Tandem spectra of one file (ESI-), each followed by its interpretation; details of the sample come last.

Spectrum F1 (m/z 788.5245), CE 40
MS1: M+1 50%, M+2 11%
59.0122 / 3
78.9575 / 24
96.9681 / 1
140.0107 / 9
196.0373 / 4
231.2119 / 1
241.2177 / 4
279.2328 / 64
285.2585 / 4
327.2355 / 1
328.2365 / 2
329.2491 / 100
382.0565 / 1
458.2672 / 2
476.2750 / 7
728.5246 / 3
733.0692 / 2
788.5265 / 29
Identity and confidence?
Lipid: PE 18:2_22:5 (C45H76NO8P, [M-H]-). Double-bond positions are not determined. RT = 6.4 min.
Fragment ions: 788.5265 C45H75NO8P- (precursor); 329.2491 C22H33O2-; 285.2585 C21H33-; 279.2328 C18H31O2-

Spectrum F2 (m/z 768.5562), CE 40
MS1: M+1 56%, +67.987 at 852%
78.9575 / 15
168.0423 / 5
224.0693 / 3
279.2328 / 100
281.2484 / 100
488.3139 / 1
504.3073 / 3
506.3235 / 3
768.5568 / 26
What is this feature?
C43H79NO8P-; most likely C43H80NO8P as [M-H]-. No structure assigned. Class: Glycerophospholipids. Confidence 0.99. RT = 7.5 min.
Fragment ions: 768.5568 C43H79NO8P- (precursor); 281.2484 C18H33O2-; 279.2328 C18H31O2-; 168.0423 C4H11NO4P-
Candidates for C43H80NO8P [M-H]-, with the chance of each: PE-NMe2(18:2(9Z,12Z)/18:1(9Z)), CCCCCC=CCC=CCCCCCCCC(=O)OCC(COP(=O)(O)OCCN(C)C)OC(=O)CCCCCCCC=CCCCCCCCC 14%; PE-NMe2(18:1(9Z)/18:2(9Z,12Z)), CCCCCC=CCC=CCCCCCCCC(=O)OC(COC(=O)CCCCCCCC=CCCCCCCCC)COP(=O)(O)OCCN(C)C 3%; not listed 83%

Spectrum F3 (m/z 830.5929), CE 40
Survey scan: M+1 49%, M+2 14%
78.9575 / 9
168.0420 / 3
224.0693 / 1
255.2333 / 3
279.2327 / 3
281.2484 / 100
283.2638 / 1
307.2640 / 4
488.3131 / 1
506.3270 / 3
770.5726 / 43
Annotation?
Fragments are those of a phosphatidylcholine. Mass fits PC 18:1_18:1, C44H84NO8P, as [M+HCOO]-. RT = 9.3 min.
Fragment ions: 281.2484 C18H33O2-

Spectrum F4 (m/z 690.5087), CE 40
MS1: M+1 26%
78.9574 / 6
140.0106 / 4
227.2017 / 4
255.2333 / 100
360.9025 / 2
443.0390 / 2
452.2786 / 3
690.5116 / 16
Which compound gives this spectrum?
Lipid: PE 16:0_16:0 (C37H74NO8P, [M-H]-). RT = 9.6 min.
Fragment ions: 690.5116 C37H73NO8P- (precursor); 255.2333 C16H31O2-

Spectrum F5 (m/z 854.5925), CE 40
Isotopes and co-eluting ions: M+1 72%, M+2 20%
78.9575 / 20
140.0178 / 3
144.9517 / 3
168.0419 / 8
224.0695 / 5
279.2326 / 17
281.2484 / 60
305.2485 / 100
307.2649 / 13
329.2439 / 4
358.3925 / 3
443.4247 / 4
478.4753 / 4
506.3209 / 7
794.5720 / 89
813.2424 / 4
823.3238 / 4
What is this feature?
Head-group and chain ions give phosphatidylcholine: PC 18:1_20:3, C46H84NO8P, [M+HCOO]-. RT = 8.1 min.
Fragment ions: 794.5720 C45H81NO8P- (loss of C2H4O2); 443.4247 C31H55O-; 307.2649 C20H35O2-; 305.2485 C20H33O2-; 281.2484 C18H33O2-; 279.2326 C18H31O2-; 224.0695 C7H15NO5P-

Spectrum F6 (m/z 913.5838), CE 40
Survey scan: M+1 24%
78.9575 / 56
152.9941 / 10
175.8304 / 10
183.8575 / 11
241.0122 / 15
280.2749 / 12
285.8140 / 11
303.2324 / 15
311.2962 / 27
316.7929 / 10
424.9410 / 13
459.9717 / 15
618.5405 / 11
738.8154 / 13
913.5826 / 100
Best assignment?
PI 20:0_20:4, C49H87O13P, [M-H]-; phosphatidylinositol by its class-specific fragments. RT = 9.6 min.
Fragment ions: 913.5826 C49H86O13P- (precursor); 311.2962 C20H39O2-; 303.2324 C20H31O2-; 241.0122 C6H10O8P-

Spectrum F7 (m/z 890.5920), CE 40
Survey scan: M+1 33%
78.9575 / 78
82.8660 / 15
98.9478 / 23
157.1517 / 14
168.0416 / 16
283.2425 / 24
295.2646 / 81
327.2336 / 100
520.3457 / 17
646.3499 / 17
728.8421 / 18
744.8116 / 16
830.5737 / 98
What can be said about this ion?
Level 3: PC 19:1_22:6 | C49H84NO8P | [M+HCOO]-. RT = 7.6 min.
Fragment ions: 646.3499 C35H53NO8P-; 295.2646 C19H35O2-; 283.2425 C21H31-

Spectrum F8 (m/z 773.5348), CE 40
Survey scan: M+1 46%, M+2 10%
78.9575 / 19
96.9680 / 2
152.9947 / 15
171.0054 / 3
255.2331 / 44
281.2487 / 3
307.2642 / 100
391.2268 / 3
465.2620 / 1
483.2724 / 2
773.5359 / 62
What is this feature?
Head-group and chain ions give phosphatidylglycerol (or its isomer BMP): PG 16:0_20:2, C42H79O10P, [M-H]-. RT = 7.7 min.
Fragment ions: 773.5359 C42H78O10P- (precursor); 307.2642 C20H35O2-; 255.2331 C16H31O2-; 152.9947 C3H6O5P-

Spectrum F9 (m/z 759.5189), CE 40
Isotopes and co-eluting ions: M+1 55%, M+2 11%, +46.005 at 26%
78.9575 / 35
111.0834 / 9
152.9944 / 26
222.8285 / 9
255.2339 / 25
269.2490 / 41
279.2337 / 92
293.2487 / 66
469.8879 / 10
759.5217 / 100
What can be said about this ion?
Level 3: PG 35:2 | C41H77O10P | [M-H]-. Sum composition; the individual chains are not resolved. RT = 6.8 min.
Fragment ions: 759.5217 C41H76O10P- (precursor); 293.2487 C19H33O2-; 269.2490 C17H33O2-

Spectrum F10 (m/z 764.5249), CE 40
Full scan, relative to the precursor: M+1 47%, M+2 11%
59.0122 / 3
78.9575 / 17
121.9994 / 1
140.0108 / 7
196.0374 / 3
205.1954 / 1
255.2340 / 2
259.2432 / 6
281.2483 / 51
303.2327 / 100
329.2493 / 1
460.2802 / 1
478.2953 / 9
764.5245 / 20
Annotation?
Head-group and chain ions give phosphatidylethanolamine: PE 18:1_20:4, C43H76NO8P, [M-H]-. Double-bond positions are not determined. RT = 7.8 min.
Fragment ions: 764.5245 C43H75NO8P- (precursor); 303.2327 C20H31O2-; 281.2483 C18H33O2-; 259.2432 C19H31-; 140.0108 C2H7NO4P-

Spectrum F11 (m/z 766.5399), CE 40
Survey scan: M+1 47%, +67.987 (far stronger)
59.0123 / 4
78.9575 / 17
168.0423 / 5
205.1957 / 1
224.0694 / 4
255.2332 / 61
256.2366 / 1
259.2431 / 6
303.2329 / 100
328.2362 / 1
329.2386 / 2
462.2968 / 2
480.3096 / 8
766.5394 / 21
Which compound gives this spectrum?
Ion formula C43H77NO8P-; adduct and structure open. Confidence 1.00. RT = 6.9 min.
Fragment ions: 766.5394 C43H77NO8P- (precursor); 480.3096 C23H47NO7P-; 303.2329 C20H31O2-; 259.2431 C19H31-; 255.2332 C16H31O2-; 168.0423 C4H11NO4P-

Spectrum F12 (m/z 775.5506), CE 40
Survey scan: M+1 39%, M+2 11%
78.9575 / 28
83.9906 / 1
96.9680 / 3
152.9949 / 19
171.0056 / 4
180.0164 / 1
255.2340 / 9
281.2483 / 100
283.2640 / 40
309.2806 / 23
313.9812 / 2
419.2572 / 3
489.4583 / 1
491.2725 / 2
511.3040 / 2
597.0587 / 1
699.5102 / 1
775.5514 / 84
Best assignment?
phosphatidylglycerol (or its isomer BMP); PG 18:0_18:1; C42H81O10P; [M-H]-. Chain lengths come from the fragments; sn-positions and double-bond positions are open. RT = 9.8 min.
Fragment ions: 775.5514 C42H80O10P- (precursor); 283.2640 C18H35O2-; 281.2483 C18H33O2-; 152.9949 C3H6O5P-

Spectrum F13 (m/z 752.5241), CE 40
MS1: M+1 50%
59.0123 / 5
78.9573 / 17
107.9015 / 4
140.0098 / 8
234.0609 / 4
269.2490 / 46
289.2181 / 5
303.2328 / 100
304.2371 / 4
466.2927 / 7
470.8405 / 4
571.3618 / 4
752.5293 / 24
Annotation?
C42H75NO8P-; most likely C42H76NO8P as [M-H]-. No structure assigned. Class: Glycerophospholipids. Confidence 0.97. RT = 8.9 min.
Fragment ions: 752.5293 C42H75NO8P- (precursor); 466.2927 C22H45NO7P-; 303.2328 C20H31O2-; 269.2490 C17H33O2-

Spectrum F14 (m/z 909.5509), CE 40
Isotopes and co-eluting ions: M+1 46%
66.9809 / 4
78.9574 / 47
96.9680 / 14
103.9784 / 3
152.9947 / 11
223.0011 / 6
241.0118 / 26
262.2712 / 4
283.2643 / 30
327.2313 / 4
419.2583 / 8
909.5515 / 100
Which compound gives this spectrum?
phosphatidylinositol; PI 18:0_22:6; C49H83O13P; [M-H]-. RT = 6.4 min.
Fragment ions: 909.5515 C49H82O13P- (precursor); 419.2583 C28H35O3-; 283.2643 C18H35O2-; 241.0118 C6H10O8P-; 223.0011 C6H8O7P-; 152.9947 C3H6O5P-

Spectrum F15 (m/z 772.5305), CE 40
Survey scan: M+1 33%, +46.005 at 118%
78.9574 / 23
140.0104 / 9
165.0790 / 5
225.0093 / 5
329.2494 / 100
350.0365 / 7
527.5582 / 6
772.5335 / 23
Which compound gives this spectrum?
C45H75NO7P-; most likely C45H76NO7P as [M-H]-. No structure assigned. Confidence 0.97. RT = 7.2 min

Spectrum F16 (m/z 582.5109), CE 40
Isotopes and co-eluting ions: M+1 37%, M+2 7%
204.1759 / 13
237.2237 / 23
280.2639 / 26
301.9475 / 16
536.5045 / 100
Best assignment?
Ion formula C35H68NO5-; adduct and structure open. Confidence 1.00. RT = 9.3 min.
Fragment ions: 536.5045 C34H66NO3- (loss of CH2O2); 280.2639 C18H34NO-; 204.1759 C14H22N-

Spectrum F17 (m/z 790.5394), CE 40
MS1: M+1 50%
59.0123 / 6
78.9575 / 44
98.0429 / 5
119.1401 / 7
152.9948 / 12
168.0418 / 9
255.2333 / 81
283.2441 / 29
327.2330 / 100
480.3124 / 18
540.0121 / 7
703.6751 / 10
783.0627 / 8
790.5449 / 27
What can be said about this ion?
C45H77NO8P-; most likely C45H78NO8P as [M-H]-. No structure assigned. Confidence 0.98. RT = 6.8 min.
Fragment ions: 790.5449 C45H77NO8P- (precursor); 480.3124 C30H42NO4-; 327.2330 C22H31O2-; 255.2333 C16H31O2-; 152.9948 C3H6O5P-
Candidates for C45H78NO8P [M-H]-, with the chance of each: PE-NMe2(16:0/22:6(4Z,7Z,10Z,13Z,16Z,19Z)), CCC=CCC=CCC=CCC=CCC=CCC=CCCC(=O)OC(COC(=O)CCCCCCCCCCCCCCC)COP(=O)(O)OCCN(C)C 22%; PE-NMe2(22:6(4Z,7Z,10Z,13Z,16Z,19Z)/16:0), CCC=CCC=CCC=CCC=CCC=CCC=CCCC(=O)OCC(COP(=O)(O)OCCN(C)C)OC(=O)CCCCCCCCCCCCCCC 17%; not listed 61%

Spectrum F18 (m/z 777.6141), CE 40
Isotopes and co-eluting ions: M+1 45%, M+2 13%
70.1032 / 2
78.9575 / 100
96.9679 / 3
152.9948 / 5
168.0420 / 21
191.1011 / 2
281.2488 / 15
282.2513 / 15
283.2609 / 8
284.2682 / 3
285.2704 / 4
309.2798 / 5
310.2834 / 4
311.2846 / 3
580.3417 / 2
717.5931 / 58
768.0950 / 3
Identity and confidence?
Lipid: SM 36:0;O2 (C41H85N2O6P, [M+HCOO]-). RT = 9.7 min.
Fragment ions: 309.2798 C20H37O2-; 281.2488 C18H33O2-; 168.0420 C4H11NO4P-

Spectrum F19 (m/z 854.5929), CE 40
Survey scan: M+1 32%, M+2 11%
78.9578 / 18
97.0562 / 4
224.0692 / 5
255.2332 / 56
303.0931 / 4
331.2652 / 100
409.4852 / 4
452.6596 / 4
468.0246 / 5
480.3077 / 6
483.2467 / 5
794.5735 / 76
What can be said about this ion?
PC 16:0_22:4, C46H84NO8P, [M+HCOO]-; phosphatidylcholine by its class-specific fragments. RT = 8.7 min.
Fragment ions: 480.3077 C23H47NO7P-; 255.2332 C16H31O2-; 224.0692 C7H15NO5P-

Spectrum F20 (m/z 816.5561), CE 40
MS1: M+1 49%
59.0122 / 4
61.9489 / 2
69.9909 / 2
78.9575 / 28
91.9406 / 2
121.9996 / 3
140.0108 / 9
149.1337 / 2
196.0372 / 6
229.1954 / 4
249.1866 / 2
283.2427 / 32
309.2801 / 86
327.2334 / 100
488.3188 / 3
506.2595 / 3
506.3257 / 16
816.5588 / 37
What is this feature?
phosphatidylethanolamine; PE 20:1_22:6; C47H80NO8P; [M-H]-. RT = 9.7 min.
Fragment ions: 816.5588 C47H79NO8P- (precursor); 327.2334 C22H31O2-; 309.2801 C20H37O2-; 283.2427 C21H31-; 196.0372 C5H11NO5P-; 140.0108 C2H7NO4P-

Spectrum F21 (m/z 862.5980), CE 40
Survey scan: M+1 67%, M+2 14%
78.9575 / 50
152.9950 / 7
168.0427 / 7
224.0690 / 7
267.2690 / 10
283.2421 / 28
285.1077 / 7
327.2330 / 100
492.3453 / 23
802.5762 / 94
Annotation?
C49H85NO9P-; most likely C48H84NO7P as [M+HCOO]-. No structure assigned. Class: Glycerophospholipids. Confidence 0.96. RT = 9.7 min.
Fragment ions: 802.5762 C47H81NO7P- (loss of C2H4O2); 492.3453 C25H51NO6P-; 327.2330 C22H31O2-; 283.2421 C21H31-; 267.2690 C18H35O-; 224.0690 C7H15NO5P-; 168.0427 C4H11NO4P-; 152.9950 C3H6O5P-

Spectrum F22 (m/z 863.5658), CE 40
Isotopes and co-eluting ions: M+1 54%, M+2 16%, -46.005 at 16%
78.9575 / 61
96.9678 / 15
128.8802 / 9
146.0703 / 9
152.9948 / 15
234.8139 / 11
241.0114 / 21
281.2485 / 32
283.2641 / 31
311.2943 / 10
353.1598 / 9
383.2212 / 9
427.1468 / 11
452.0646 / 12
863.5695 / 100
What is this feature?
phosphatidylinositol; PI 18:0_18:1; C45H85O13P; [M-H]-. RT = 9.2 min.
Fragment ions: 863.5695 C45H84O13P- (precursor); 383.2212 C17H36O7P-; 353.1598 C18H25O7-; 311.2943 C20H39O2-; 283.2641 C18H35O2-; 281.2485 C18H33O2-; 241.0114 C6H10O8P-; 152.9948 C3H6O5P-

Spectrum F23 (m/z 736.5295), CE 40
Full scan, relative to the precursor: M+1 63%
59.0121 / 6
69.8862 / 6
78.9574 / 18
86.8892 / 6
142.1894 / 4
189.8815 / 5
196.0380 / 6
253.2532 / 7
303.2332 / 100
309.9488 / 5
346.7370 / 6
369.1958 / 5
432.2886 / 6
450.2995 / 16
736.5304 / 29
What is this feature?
C42H75NO7P-; most likely C42H76NO7P as [M-H]-. No structure assigned. Confidence 0.96. RT = 9.7 min.
Fragment ions: 736.5304 C42H75NO7P- (precursor); 450.2995 C22H45NO6P-; 432.2886 C22H43NO5P-; 303.2332 C20H31O2-; 253.2532 C17H33O-; 196.0380 C5H11NO5P-

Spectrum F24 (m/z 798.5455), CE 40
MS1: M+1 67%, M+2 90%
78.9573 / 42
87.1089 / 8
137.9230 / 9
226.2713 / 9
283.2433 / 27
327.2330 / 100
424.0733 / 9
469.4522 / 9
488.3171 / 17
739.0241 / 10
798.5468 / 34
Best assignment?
C47H77NO7P-; most likely C47H78NO7P as [M-H]-. No structure assigned. Confidence 0.98. RT = 8.5 min.
Fragment ions: 798.5468 C47H77NO7P- (precursor); 488.3171 C32H42NO3-; 327.2330 C22H31O2-; 283.2433 C21H31-

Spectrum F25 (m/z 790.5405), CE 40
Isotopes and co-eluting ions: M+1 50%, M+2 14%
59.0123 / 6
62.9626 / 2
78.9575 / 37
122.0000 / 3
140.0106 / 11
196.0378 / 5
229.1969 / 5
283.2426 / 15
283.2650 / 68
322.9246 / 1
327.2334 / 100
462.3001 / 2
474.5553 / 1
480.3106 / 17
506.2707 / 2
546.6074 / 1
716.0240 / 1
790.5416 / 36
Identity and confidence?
Fragments are those of a phosphatidylethanolamine. Mass fits PE 18:0_22:6, C45H78NO8P, as [M-H]-. RT = 9.6 min.
Fragment ions: 790.5416 C45H77NO8P- (precursor); 480.3106 C30H42NO4-; 327.2334 C22H31O2-; 283.2650 C18H35O2-; 283.2426 C21H31-; 229.1969 C17H25-; 196.0378 C5H11NO5P-; 140.0106 C6H4O4-•

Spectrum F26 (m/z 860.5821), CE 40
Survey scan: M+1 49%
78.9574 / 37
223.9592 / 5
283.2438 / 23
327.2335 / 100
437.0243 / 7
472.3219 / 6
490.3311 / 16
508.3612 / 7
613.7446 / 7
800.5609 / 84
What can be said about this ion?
Lipid PC O-40:8 (C48H82NO7P, [M+HCOO]-); chains and positions are not fixed. Confidence 0.97. RT = 7.6 min.
Fragment ions: 800.5609 C47H79NO7P- (loss of C2H4O2); 472.3219 C32H42NO2-; 327.2335 C22H31O2-; 283.2438 C21H31-; 223.9592 C4H3NO8P-

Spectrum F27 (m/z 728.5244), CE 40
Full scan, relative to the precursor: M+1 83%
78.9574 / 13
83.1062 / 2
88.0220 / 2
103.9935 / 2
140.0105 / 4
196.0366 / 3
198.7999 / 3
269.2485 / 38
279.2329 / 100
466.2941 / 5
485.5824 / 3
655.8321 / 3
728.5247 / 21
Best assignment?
phosphatidylethanolamine; PE 17:0_18:2; C40H76NO8P; [M-H]-. Chain lengths come from the fragments; sn-positions and double-bond positions are open. RT = 9.3 min.
Fragment ions: 728.5247 C40H75NO8P- (precursor); 466.2941 C22H45NO7P-; 279.2329 C18H31O2-; 269.2485 C17H33O2-

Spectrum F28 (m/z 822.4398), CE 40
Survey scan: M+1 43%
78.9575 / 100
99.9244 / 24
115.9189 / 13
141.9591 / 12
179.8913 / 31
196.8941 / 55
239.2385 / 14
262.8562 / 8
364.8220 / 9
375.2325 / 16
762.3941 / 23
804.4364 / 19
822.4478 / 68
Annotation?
No annotation. RT = 8.6 min

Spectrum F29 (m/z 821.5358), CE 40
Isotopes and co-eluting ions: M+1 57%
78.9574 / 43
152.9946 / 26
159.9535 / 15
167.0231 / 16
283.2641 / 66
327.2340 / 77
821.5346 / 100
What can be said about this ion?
Level 3: PG 18:0_22:6 | C46H79O10P | [M-H]-. RT = 7.0 min.
Fragment ions: 821.5346 C46H78O10P- (precursor); 283.2641 C18H35O2-

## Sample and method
Sample origin: Mus musculus
Acquired on: Thermo Q Exactive Plus Orbitrap
This injection: time: 2 weeks post-surgery; method: negative ion mode, reversed phase C18; genotype: Fgf21 floxed control (wild type); material: heart; treatment: transverse aortic constriction
Data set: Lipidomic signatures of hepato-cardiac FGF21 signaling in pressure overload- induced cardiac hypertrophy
